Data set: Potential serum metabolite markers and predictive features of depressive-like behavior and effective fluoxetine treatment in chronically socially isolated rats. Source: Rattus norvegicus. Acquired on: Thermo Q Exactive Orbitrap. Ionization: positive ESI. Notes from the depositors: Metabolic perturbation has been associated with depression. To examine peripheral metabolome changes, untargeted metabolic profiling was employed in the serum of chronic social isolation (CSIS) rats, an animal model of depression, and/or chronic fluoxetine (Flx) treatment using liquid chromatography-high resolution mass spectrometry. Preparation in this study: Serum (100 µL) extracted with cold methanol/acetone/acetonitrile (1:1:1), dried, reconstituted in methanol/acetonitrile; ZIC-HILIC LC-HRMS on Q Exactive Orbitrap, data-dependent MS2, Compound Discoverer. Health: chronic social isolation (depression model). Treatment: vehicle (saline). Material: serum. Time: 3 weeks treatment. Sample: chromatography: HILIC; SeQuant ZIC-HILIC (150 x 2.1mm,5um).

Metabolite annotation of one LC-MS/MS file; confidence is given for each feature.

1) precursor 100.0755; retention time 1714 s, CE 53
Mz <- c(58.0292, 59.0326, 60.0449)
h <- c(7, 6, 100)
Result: Fragment formulas: 60.0449 C2H6NO+, 58.0292 C2H4NO+. The ion is C5H10NO+.

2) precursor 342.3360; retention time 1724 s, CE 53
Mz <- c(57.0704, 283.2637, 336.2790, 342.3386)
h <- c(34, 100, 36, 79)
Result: Main product ions: 283.2637 C18H35O2+, 57.0704 C4H9+. The ion is C21H44NO2+.

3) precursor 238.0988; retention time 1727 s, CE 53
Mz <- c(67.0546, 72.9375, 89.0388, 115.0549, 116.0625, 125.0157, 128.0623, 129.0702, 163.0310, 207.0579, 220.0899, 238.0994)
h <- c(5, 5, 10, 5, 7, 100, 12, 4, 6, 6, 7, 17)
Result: Fragments: 125.0157 C7H6Cl+, 89.0388 C7H5+. The ion is C13H17ClNO+.

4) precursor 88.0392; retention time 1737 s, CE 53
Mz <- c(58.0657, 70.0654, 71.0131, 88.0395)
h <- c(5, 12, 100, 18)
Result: The ion is C3H6NO2+.

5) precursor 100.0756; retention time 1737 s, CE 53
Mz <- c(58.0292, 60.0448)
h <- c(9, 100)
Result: Assigned ions: 60.0448 C2H6NO+, 58.0292 C2H4NO+. The ion is C5H10NO+.

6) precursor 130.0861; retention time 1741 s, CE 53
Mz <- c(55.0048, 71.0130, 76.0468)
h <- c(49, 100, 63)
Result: The ion is C6H12NO2+.

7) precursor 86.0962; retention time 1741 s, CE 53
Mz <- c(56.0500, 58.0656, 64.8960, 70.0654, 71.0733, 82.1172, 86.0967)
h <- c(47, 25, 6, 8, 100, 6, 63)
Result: Peaks explained: 70.0654 C4H8N+, 58.0656 C3H8N+, 56.0500 C3H6N+. The ion is C5H12N+.

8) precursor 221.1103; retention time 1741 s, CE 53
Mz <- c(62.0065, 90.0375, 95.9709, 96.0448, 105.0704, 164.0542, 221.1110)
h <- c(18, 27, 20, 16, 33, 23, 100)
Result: Fragment formulas: 164.0542 C9H10NS+, 105.0704 C8H9+, 90.0375 C3H8NS+. [M+H]+ of C12H16N2S: Xylazine, Cc1cccc(C)c1NC1=NCCCS1, or an isomer much like it.
Candidates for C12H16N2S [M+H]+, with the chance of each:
- Xylazine, Cc1cccc(C)c1NC1=NCCCS1, p=0.46
- none of these, p=0.54

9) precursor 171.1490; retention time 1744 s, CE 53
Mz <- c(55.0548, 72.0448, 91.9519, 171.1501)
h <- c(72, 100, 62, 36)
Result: Fragment formulas: 72.0448 C3H6NO+, 55.0548 C4H7+. The ion is C9H19N2O+.

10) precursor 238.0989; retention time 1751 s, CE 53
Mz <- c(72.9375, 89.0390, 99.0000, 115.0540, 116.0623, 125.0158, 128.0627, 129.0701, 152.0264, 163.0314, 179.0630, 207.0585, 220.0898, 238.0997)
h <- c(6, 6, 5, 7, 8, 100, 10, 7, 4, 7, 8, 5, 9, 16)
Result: Peaks explained: 220.0898 C13H15ClN+, 179.0630 C11H12Cl+, 163.0314 C10H8Cl+, 125.0158 C7H6Cl+. The ion is C13H17ClNO+.

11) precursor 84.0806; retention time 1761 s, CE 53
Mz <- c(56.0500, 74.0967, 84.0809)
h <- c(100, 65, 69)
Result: The ion is C5H10N+.
Candidates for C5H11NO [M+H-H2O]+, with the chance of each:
- N-Butylformamide, CCCCNC=O, p=0.17
- Diethylformamide, CCN(C=O)CC, p=0.03
- none of these, p=0.80

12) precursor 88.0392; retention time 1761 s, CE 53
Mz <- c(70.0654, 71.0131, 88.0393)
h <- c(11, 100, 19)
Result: The ion is C3H6NO2+.

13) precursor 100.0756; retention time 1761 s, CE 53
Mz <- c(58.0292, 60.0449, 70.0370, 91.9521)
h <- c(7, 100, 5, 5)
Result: Assigned ions: 60.0449 C2H6NO+, 58.0292 C2H4NO+. The ion is C5H10NO+.

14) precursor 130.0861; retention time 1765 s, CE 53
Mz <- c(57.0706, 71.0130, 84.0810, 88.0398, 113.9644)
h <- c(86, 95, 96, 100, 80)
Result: Assigned ions: 88.0398 C3H6NO2+, 84.0810 C5H10N+, 71.0130 C3H3O2+, 57.0706 C4H9+. The ion is C6H12NO2+.

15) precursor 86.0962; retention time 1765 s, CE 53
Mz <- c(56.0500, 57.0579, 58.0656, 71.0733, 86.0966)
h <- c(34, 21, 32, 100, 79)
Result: Peaks explained: 58.0656 C3H8N+, 56.0500 C3H6N+. The ion is C5H12N+. Likely class: Organonitrogen compounds.

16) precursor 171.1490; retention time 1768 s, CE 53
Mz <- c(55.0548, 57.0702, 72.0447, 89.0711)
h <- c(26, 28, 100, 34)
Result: Peaks explained: 89.0711 C3H9N2O+, 72.0447 C3H6NO+, 57.0702 C4H9+. Likely formula C9H18N2O ([M+H]+, ion C9H19N2O+).
Candidates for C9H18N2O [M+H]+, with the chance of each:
- 3-Cyclohexyl-1,1-dimethylurea, CN(C)C(=O)NC1CCCCC1, p=0.10
- N,N,4,4,6-pentamethyl-5,6-dihydro-1,3-oxazin-2-amine, CC1CC(C)(C)N=C(N(C)C)O1, p=0.09
- none of these, p=0.81

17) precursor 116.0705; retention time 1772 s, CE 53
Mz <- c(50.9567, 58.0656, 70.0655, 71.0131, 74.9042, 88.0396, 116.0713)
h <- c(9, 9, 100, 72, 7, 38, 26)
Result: Main product ions: 88.0396 C3H6NO2+, 71.0131 C3H3O2+, 70.0655 C4H8N+. Likely formula C5H9NO2 ([M+H]+, ion C5H10NO2+).

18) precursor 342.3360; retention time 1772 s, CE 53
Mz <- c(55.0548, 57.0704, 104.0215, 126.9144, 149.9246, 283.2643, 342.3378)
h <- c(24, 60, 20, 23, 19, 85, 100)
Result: Fragments: 283.2643 C18H35O2+, 57.0704 C4H9+. The ion is C21H44NO2+.

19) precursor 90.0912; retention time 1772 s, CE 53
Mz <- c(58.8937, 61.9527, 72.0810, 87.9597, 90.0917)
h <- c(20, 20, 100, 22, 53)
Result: Likely formula C4H11NO ([M+H]+, ion C4H12NO+).
Candidates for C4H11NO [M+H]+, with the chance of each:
- Dimethylethanolamine, CN(C)CCO, p=0.41
- 2-(ethylamino)ethanol, CCNCCO, p=0.13
- 1-hydroxypropan-2-yl(methanidyl)azanium, [CH2-][NH2+]C(C)CO, p=0.08
- none of these, p=0.38

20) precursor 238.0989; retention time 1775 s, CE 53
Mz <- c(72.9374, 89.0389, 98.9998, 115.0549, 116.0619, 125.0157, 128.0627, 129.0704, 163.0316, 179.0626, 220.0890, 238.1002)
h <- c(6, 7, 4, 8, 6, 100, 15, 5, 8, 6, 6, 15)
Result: Diagnostic: 125.0157 chlorobenzyl. Level 3: C13H16ClNO | [M+H]+ | Ketamine or isomer | CNC1(c2ccccc2Cl)CCCCC1=O

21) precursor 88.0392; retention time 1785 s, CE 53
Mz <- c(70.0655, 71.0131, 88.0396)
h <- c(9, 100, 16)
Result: The ion is C3H6NO2+.

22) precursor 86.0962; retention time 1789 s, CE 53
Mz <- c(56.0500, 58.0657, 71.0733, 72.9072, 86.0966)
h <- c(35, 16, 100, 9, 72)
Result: Main product ions: 58.0657 C3H8N+, 56.0500 C3H6N+. The ion is C5H12N+.

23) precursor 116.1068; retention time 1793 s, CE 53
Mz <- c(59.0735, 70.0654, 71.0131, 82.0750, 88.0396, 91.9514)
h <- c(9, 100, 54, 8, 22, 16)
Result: The ion is C6H14NO+.

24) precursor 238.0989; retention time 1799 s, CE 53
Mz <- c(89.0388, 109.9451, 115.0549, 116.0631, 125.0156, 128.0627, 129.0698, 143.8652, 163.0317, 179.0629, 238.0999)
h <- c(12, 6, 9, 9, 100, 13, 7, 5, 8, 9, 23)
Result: Fragment formulas: 125.0156 C7H6Cl+, 115.0549 C9H7+, 89.0388 C7H5+. The ion is C13H17ClNO+. Likely class: Benzene and substituted derivatives.

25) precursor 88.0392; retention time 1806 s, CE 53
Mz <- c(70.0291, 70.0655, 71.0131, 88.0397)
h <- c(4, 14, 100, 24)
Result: Main product ions: 71.0131 C3H3O2+, 70.0291 C3H4NO+. The ion is C3H6NO2+.

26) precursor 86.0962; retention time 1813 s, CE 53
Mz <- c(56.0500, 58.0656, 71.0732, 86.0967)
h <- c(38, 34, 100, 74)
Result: Assigned ions: 58.0656 C3H8N+, 56.0500 C3H6N+. The ion is C5H12N+. Likely class: Organonitrogen compounds.

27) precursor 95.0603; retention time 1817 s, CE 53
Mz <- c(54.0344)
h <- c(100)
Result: The ion is C5H7N2+.

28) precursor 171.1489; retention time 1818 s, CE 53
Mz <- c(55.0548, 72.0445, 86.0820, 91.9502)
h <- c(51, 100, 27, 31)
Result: Peaks explained: 72.0445 C3H6NO+, 55.0548 C4H7+. The ion is C9H19N2O+.

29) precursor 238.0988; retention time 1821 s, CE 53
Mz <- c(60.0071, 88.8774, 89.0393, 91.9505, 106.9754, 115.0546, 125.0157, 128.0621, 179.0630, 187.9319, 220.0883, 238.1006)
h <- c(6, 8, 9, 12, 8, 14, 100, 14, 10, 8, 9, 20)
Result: The ion is C13H17ClNO+. Likely class: Benzene and substituted derivatives.
